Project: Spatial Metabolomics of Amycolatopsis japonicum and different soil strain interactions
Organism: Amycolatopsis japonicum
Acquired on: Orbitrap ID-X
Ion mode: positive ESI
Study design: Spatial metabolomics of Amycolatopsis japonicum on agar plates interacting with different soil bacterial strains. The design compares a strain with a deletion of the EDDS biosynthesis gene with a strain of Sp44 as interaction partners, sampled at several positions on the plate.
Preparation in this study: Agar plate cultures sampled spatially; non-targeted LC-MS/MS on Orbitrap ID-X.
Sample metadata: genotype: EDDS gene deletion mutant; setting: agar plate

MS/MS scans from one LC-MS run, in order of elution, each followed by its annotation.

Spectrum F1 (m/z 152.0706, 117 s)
55.0540 9 C4H7+
65.0383 7 C5H5+
67.0414 10
67.0540 3
80.0492 9 C5H6N+
81.0332 10 C5H5O+
82.0648 100 C5H8N+
83.0489 88 C5H7O+
110.0598 36 C6H8NO+
152.0704 3 C8H10NO2+ precursor
ID: Ion formula C8H10NO2+; adduct and structure open. Class: Furans.

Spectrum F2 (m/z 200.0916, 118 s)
53.0384 5 C4H5+
55.9342 5
56.0493 4 C3H6N+
70.0648 5 C4H8N+
71.0488 5 C4H7O+
84.0441 44 C4H6NO+
108.0805 10 C7H10N+
126.0912 76 C7H12NO+
130.0498 5 C5H8NO3+
154.0862 100 C8H12NO2+
ID: Ion formula C9H14NO4+; adduct and structure open. Class: Carboxylic acids and derivatives.

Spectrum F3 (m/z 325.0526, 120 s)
70.0646 11
74.0056 10 C2H4NS+
110.0715 5
116.0165 12 C4H6NOS+
120.0110 5 C3H6NO2S+
120.9958 9 C3H5O3S+
122.0266 20 C3H8NO2S+
146.0273 6 C5H8NO2S+
162.0219 100 C5H8NO3S+ from *SCC(NC(C)=O)C(=O)O
164.0373 13 C5H10NO3S+ from *SCC(NC(C)=O)C(=O)O
ID: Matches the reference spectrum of N,N'-Diacetyl-L-cystine. Formula C10H16N2O6S2, ion [M+H]+, structure CC(=O)NC(CSSCC(NC(C)=O)C(=O)O)C(=O)O. Isomers are not excluded. (Organic acids and derivatives / Carboxylic acids and derivatives)

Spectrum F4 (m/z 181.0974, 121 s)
70.0649 46 C4H8N+
80.0491 34 C5H6N+
94.0649 20 C6H8N+
95.0728 72
122.0599 22 C7H8NO+
123.0677 100 C7H9NO+•
135.0916 47 C8H11N2+
136.1119 21
163.0864 51 C9H11N2O+
181.0975 44 C9H13N2O2+ precursor
ID: Ion formula C9H13N2O2+; adduct and structure open.

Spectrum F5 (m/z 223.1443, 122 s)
87.0438 100 C4H7O2+
107.9271 3
120.0807 19 C8H10N+
122.0840 4
137.1072 63 C8H13N2+
199.0107 3
223.1444 10 C12H19N2O2+ precursor
ID: Ion formula C12H19N2O2+; adduct and structure open.

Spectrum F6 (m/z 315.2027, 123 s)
72.0441 7 C3H6NO+
83.0602 16 C4H7N2+
84.0442 8 C4H6NO+
85.0394 6 C3H5N2O+
98.0963 6 C6H12N+
113.0708 39 C5H9N2O+
141.0658 9 C6H9N2O2+
157.1334 19 C8H17N2O+
159.0763 100 C6H11N2O3+
315.2030 16 C14H27N4O4+ precursor
ID: Ion formula C14H27N4O4+; adduct and structure open. Class: Carboxylic acids and derivatives.

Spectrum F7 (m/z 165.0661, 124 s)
54.0336 12 C3H4N+
56.0493 17 C3H6N+
68.0491 6 C4H6N+
82.9416 7
95.0600 21 C5H7N2+
109.0757 34 C6H9N2+
118.9628 13
123.0549 24 C6H7N2O+
137.0707 100 C7H9N2O+
165.0658 18 C8H9N2O2+ precursor
ID: Ion formula C8H9N2O2+; adduct and structure open.

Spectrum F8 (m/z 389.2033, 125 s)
72.0810 100 C4H10N+
84.0444 6 C4H6NO+
129.0250 5
130.0497 6 C5H8NO3+
143.1188 23
161.0932 17
171.1143 16
187.0955 5 C9H15O4+
210.1727 7
229.1190 14
ID: C16H29N4O7+; most likely C16H28N4O7 as [M+H]+. No structure assigned. Class: Carboxylic acids and derivatives.

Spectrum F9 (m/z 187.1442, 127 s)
55.0541 23 C4H7+
55.9342 54
70.0649 31 C4H8N+
72.9369 26
86.0961 100 C5H12N+
88.0212 42
90.9475 27
113.9636 22
128.1068 35 C7H14NO+
145.1335 29 C7H17N2O+
ID: Ion formula C9H19N2O2+; adduct and structure open. Possibly formed in the source.

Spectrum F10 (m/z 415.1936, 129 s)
74.0601 6 C3H8NO+
110.0712 48 C5H8N3+
131.0815 15 C5H11N2O2+
156.0767 100 C6H10N3O2+
159.0761 8 C6H11N2O3+
168.9446 5
217.2748 4
239.1141 14 C10H15N4O3+
257.1244 19 C10H17N4O4+
415.1917 6 C16H27N6O7+ precursor
ID: C16H27N6O7+; most likely C16H26N6O7 as [M+H]+. No structure assigned. Class: Polypeptides.
Chance of each structure for C16H26N6O7 [M+H]+: CC(NC(=O)C(N)CO)C(=O)NC(C(=O)NC(Cc1cnc[nH]1)C(=O)O)C(C)O (in silico), p=0.16 | other, p=0.84

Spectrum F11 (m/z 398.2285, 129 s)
95.0859 17 C7H11+
107.0607 14 C6H7N2+
110.0718 68 C5H8N3+
125.0714 12 C6H9N2O+
152.0827 62 C9H12O2+•
166.0985 100 C10H14O2+•
180.0779 64 C10H12O3+•
184.1094 19
380.2223 10
398.2323 34 C19H32N3O6+ precursor
ID: C19H32N3O6+; most likely C19H31N3O6 as [M+H]+. No structure assigned.

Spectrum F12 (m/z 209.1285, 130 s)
69.0697 8 C5H9+
70.0648 100 C4H8N+
85.0393 26 C3H5N2O+
86.0961 42 C5H12N+
96.0806 10 C6H10N+
98.0598 24 C5H8NO+
113.1071 16 C6H13N2+
138.1277 9 C9H16N+
141.1021 14 C7H13N2O+
187.9166 8
ID: Ion formula C11H17N2O2+; adduct and structure open. Class: Carboxylic acids and derivatives.

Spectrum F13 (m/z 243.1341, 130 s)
55.0541 13 C4H7+
56.0492 6 C3H6N+
83.0855 4
84.0441 90 C4H6NO+
84.0804 6 C5H10N+
86.0962 100 C5H12N+
97.0398 5 C4H5N2O+
129.0654 5 C5H9N2O2+
132.1017 24 C6H14NO2+
197.1283 6 C10H17N2O2+
ID: Ion formula C11H19N2O4+; adduct and structure open. Class: Carboxylic acids and derivatives.

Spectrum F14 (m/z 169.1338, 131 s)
55.0541 26 C4H7+
56.0492 34 C3H6N+
69.0695 100 C5H9+
70.0648 98 C4H8N+
82.0648 40 C5H8N+
96.0805 59 C6H10N+
110.0961 38 C7H12N+
111.1040 44
127.1227 33 C7H15N2+
169.1335 50 C9H17N2O+ precursor
ID: Ion formula C9H17N2O+; adduct and structure open.

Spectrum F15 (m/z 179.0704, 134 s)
55.9342 32
79.0541 12 C6H7+
91.0541 9 C7H7+
94.0411 35 C6H6O+•
95.0491 12 C6H7O+
103.0545 10 C8H7+
105.0695 17 C8H9+
109.0646 100 C7H9O+
133.0647 29 C9H9O+
137.0597 78 C8H9O2+
ID: C10H11O3+; most likely C10H10O3 as [M+H]+. No structure assigned.

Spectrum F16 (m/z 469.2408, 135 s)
85.1135 5
110.0711 37 C5H8N3+
152.0816 68 C7H10N3O+
180.0766 100 C8H10N3O2+
293.1620 20
ID: C20H33N6O7+; most likely C20H32N6O7 as [M+H]+. No structure assigned. Class: Polypeptides.
Chance of each structure for C20H32N6O7 [M+H]+: CC(=O)NC(Cc1cnc[nH]1)C(=O)NC(CC(C)C)C(=O)NC(CO)C(=O)NC(C)C(=O)O (in silico), p=0.12 | other, p=0.88

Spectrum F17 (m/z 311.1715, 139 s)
83.0603 2
84.0440 3
84.0807 1
86.0960 27 C5H12N+
95.0600 6 C5H7N2+
110.0710 100 C5H8N3+
128.1067 5 C7H14NO+
143.1178 40 C7H15N2O+
156.0765 82 C6H10N3O2+
255.9079 1
ID: C14H23N4O4+; most likely C14H22N4O4 as [M+H]+. No structure assigned. Class: Carboxylic acids and derivatives.

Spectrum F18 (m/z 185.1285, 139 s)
59.0601 41 C2H7N2+
84.0805 30 C5H10N+
99.0801 9 C6H11O+
101.0706 24 C4H9N2O+
108.0805 13 C7H10N+
111.0801 24 C7H11O+
125.1070 70 C7H13N2+
126.0910 10 C7H12NO+
143.1178 36 C7H15N2O+
167.1178 100 C9H15N2O+
ID: Ion formula C9H17N2O2+; adduct and structure open.

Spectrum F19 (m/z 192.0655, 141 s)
55.9342 13
72.9368 15
118.0649 40 C8H8N+
120.0806 30 C8H10N+
130.0649 29 C9H8N+
133.0518 12 C8H7NO+•
146.0600 55 C9H8NO+
147.0678 52 C9H9NO+•
148.0755 100 C9H10NO+
192.0654 76 C10H10NO3+ precursor
ID: C10H10NO3+; most likely C10H9NO3 as [M+H]+. No structure assigned.

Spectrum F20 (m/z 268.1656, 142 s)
70.0649 30 C4H8N+
84.0806 38 C5H10N+
112.0755 4 C6H10NO+
125.0707 47 C6H9N2O+
126.0911 11 C7H12NO+
154.0735 4
181.1334 8 C10H17N2O+
209.1282 100 C11H17N2O2+
226.1548 24 C11H20N3O2+
268.1654 9 C13H22N3O3+ precursor
ID: C13H22N3O3+; most likely C13H21N3O3 as [M+H]+. No structure assigned. Class: Carboxylic acids and derivatives.
Chance of each structure for C13H21N3O3 [M+H]+: CC(=O)NCCCCC1NC(=O)C2CCCN2C1=O (in silico), p=0.21 | other, p=0.79
